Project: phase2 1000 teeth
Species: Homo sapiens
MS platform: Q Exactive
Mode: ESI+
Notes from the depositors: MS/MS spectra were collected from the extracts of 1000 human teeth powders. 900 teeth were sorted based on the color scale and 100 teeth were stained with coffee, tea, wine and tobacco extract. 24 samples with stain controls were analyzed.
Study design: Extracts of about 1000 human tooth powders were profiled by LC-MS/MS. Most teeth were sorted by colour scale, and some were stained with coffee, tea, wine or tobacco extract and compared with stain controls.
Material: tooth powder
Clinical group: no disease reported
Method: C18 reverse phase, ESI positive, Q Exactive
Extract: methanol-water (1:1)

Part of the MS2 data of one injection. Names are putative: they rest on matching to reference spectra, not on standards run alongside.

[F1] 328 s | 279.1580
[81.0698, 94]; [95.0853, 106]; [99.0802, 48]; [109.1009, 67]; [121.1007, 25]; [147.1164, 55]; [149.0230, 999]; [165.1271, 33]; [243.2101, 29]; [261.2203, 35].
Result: [M+H]+ of C16H22O4. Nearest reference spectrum Dibutyl phthalate, C(C)CCOC(=O)c1ccccc1C(=O)OCCCC; the fit is partial, so an isomer is as likely. Belongs to Benzene and substituted derivatives.
Peak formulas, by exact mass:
81.0698: C6H9+
95.0853: C7H11+
109.1009: C8H13+
121.1007: C9H13+
149.0230: C8H5O3+

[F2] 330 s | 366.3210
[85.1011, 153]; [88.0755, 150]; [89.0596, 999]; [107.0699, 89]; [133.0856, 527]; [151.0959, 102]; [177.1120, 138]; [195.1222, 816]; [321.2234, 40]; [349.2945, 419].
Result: C19H44NO5+; most likely C19H40O5 as [M+NH4]+. No structure assigned. Estimated probability 0.98.
Peak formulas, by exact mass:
85.1011: C6H13+
107.0699: C4H11O3+
151.0959: C6H15O4+
195.1222: C8H19O5+
349.2945: C19H41O5+ (NH3 lost)
Chance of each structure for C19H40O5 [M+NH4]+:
2-[2-[2-(2-undecoxyethoxy)ethoxy]ethoxy]ethanol, CCCCCCCCCCCOCCOCCOCCOCCO: 0.49
not listed: 0.51

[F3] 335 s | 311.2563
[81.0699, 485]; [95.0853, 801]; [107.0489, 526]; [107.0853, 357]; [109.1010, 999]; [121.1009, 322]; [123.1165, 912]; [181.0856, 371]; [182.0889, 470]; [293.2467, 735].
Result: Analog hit: FA 20:2 | [M+H]+ | delta +1.9793 | +O -CH2. (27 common, 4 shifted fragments) Formula C19H34O3, [M+H]+. Treat the relationship as a lead only.
Peak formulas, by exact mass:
81.0699: C6H9+
95.0853: C7H11+
107.0489: C7H7O+
107.0853: C8H11+
109.1010: C8H13+
121.1009: C9H13+
123.1165: C9H15+
293.2467: C19H33O2+ (H2O lost)

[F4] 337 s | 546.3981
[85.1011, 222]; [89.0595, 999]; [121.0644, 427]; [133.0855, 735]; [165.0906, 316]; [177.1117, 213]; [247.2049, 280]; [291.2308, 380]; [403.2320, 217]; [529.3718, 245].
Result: Ion formula C29H56NO8+; adduct and structure open. Likely class: Benzene and substituted derivatives. Estimated probability 1.00.
Peak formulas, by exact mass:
85.1011: C6H13+
121.0644: C8H9O+
165.0906: C10H13O2+
247.2049: C17H27O+
291.2308: C19H31O2+
403.2320: C20H35O8+
529.3718: C29H53O8+ (NH3 lost)

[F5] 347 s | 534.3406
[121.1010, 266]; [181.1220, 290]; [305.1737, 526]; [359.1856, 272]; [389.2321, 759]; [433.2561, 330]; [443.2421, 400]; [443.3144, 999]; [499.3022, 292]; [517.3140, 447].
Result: C30H48NO7+; most likely C30H44O7 as [M+NH4]+. No structure assigned. Estimated probability 0.97.
Peak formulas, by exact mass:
121.1010: C9H13+
181.1220: C11H17O2+
305.1737: C18H25O4+
359.1856: C21H27O5+
389.2321: C23H33O5+
433.2561: C25H37O6+
443.3144: C28H43O4+ (C2H5NO3 lost)
499.3022: C30H43O6+ (H2O + NH3 lost)
517.3140: C30H45O7+ (NH3 lost)

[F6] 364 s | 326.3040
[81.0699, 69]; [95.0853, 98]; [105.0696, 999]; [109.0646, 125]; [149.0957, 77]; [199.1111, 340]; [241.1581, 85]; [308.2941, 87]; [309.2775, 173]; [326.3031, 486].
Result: Ion formula C20H40NO2+; adduct and structure open. Estimated probability 1.00.
Peak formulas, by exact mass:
81.0699: C6H9+
95.0853: C7H11+
105.0696: C8H9+
109.0646: C7H9O+
149.0957: C10H13O+
308.2941: C20H38NO+ (H2O lost)
309.2775: C20H37O2+ (NH3 lost)
326.3031: C20H40NO2+ (precursor)

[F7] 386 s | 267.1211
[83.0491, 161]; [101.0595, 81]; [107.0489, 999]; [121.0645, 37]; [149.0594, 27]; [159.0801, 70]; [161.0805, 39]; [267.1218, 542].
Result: Ion formula C14H19O5+; adduct and structure open. Estimated probability 0.99.
Peak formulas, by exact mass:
83.0491: C5H7O+
101.0595: C5H9O2+
107.0489: C7H7O+
159.0801: C11H11O+
267.1218: C14H19O5+ (precursor)

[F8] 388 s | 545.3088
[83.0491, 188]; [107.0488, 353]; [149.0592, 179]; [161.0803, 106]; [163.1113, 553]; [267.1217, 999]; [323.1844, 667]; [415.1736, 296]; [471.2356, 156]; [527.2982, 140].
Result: Ion formula C31H45O8+; adduct and structure open. Likely class: Benzene and substituted derivatives. Estimated probability 1.00.
Peak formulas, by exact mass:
83.0491: C5H7O+
107.0488: C7H7O+
149.0592: C9H9O2+
161.0803: C7H13O4+
163.1113: C11H15O+
267.1217: C14H19O5+
323.1844: C18H27O5+
415.1736: C23H27O7+
471.2356: C27H35O7+ (C4H10O lost)
527.2982: C31H43O7+ (H2O lost)

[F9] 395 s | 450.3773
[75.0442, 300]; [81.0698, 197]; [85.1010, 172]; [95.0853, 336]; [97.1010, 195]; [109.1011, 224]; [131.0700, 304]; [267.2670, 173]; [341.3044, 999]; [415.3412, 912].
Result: C24H52NO6+; most likely C24H48O6 as [M+NH4]+. No structure assigned. Likely class: Glycerolipids. Estimated probability 1.00.
Peak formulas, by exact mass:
75.0442: C3H7O2+
81.0698: C6H9+
85.1010: C6H13+
95.0853: C7H11+
97.1010: C7H13+
109.1011: C8H13+
131.0700: C6H11O3+
341.3044: C21H41O3+
415.3412: C24H47O5+ (H2O + NH3 lost)
Chance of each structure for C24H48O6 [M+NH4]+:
3-(2,3-Dihydroxypropoxy)-2-hydroxypropyl stearate, CCCCCCCCCCCCCCCCCC(=O)OCC(O)COCC(O)CO: 0.49
CCCCCCCCCCCCCCCCCC(=O)OC(CO)COCC(O)CO: 0.09
CC(C)CCCCCCCCCCCCCCC(=O)OCC(O)COCC(O)CO: 0.07
[2-(2,3-dihydroxypropoxy)-3-hydroxypropyl] octadecanoate, CCCCCCCCCCCCCCCCCC(=O)OCC(CO)OCC(O)CO: 0.04
not listed: 0.31

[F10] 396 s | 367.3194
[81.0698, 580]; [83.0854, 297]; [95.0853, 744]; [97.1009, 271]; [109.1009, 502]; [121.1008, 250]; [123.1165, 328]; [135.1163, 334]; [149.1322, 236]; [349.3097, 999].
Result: Level 3: related to FA 20:2, with +C3H6O (+58.0419 Da). (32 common, 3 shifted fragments) That gives C23H42O3 ([M+H]+). Treat the relationship as a lead only.
Peak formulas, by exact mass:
81.0698: C6H9+
83.0854: C6H11+
95.0853: C7H11+
97.1009: C7H13+
109.1009: C8H13+
121.1008: C9H13+
123.1165: C9H15+
135.1163: C10H15+
149.1322: C11H17+
349.3097: C23H41O2+ (H2O lost)

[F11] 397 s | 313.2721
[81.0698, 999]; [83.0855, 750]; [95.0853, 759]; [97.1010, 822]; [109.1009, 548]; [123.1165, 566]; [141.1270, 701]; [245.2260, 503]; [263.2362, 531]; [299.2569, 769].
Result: Ion formula C19H37O3+; adduct and structure open. Likely class: Fatty Acyls. Estimated probability 0.99.
Peak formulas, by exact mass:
81.0698: C6H9+
83.0855: C6H11+
95.0853: C7H11+
97.1010: C7H13+
109.1009: C8H13+
123.1165: C9H15+
141.1270: C9H17O+
245.2260: C18H29+ (CH8O3 lost)
263.2362: C18H31O+ (CH6O2 lost)
299.2569: C18H35O3+ (CH2 lost)

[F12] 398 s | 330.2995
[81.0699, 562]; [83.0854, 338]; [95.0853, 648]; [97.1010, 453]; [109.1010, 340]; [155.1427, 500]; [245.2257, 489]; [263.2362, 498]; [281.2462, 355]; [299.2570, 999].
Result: Ion formula C19H40NO3+; adduct and structure open. Estimated probability 0.98.
Peak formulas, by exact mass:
81.0699: C6H9+
83.0854: C6H11+
95.0853: C7H11+
97.1010: C7H13+
109.1010: C8H13+
155.1427: C10H19O+
245.2257: C18H29+ (CH11NO3 lost)
263.2362: C18H31O+ (CH9NO2 lost)
281.2462: C18H33O2+ (CH7NO lost)
299.2570: C18H35O3+ (CH5N lost)

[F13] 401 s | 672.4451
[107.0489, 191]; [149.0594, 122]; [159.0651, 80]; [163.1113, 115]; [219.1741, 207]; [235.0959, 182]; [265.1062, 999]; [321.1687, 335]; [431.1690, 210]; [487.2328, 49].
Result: C39H62NO8+; most likely C39H58O8 as [M+NH4]+. No structure assigned. Likely class: Benzene and substituted derivatives. Estimated probability 0.90.
Peak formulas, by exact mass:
107.0489: C7H7O+
149.0594: C9H9O2+
159.0651: C7H11O4+
163.1113: C11H15O+
219.1741: C15H23O+
235.0959: C13H15O4+
265.1062: C14H17O5+
321.1687: C18H25O5+
431.1690: C23H27O8+
487.2328: C27H35O8+

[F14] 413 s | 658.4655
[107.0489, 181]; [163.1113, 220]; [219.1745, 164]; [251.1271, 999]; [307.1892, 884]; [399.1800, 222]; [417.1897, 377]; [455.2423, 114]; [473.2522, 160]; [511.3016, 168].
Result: C39H64NO7+; most likely C39H60O7 as [M+NH4]+. No structure assigned. Likely class: Benzene and substituted derivatives. Estimated probability 0.92.
Peak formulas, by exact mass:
107.0489: C7H7O+
163.1113: C11H15O+
219.1745: C15H23O+
251.1271: C14H19O4+
307.1892: C18H27O4+
417.1897: C23H29O7+
473.2522: C27H37O7+
Chance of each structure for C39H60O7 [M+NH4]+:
CC(CO)(COC(=O)CCc1cc(C(C)(C)C)c(O)c(C(C)(C)C)c1)COC(=O)CCc1cc(C(C)(C)C)c(O)c(C(C)(C)C)c1 (in silico): 0.16
not listed: 0.84

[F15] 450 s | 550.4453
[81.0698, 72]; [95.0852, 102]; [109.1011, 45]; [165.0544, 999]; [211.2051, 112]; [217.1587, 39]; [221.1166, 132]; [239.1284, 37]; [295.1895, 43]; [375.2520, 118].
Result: C33H60NO5+; most likely C33H56O5 as [M+NH4]+. No structure assigned. Estimated probability 0.98.
Peak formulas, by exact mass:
81.0698: C6H9+
95.0852: C7H11+
109.1011: C8H13+
165.0544: C9H9O3+
211.2051: C14H27O+
221.1166: C13H17O3+
295.1895: C17H27O4+

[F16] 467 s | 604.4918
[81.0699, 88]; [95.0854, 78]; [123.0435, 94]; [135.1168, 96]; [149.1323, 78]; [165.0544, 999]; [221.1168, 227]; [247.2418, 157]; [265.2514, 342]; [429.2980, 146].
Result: C37H66NO5+; most likely C37H62O5 as [M+NH4]+. No structure assigned. Estimated probability 0.96.
Peak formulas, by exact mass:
81.0699: C6H9+
95.0854: C7H11+
123.0435: C7H7O2+
135.1168: C10H15+
149.1323: C11H17+
165.0544: C9H9O3+
221.1168: C13H17O3+
247.2418: C18H31+
265.2514: C18H33O+

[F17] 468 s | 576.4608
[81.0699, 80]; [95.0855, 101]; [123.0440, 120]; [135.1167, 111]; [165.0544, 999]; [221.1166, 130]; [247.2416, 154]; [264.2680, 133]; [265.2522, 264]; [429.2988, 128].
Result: C35H62NO5+; most likely C35H58O5 as [M+NH4]+. No structure assigned. Estimated probability 0.96.
Peak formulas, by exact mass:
81.0699: C6H9+
95.0855: C7H11+
123.0440: C7H7O2+
135.1167: C10H15+
165.0544: C9H9O3+
221.1166: C13H17O3+
247.2416: C18H31+
264.2680: C18H34N+
265.2522: C18H33O+
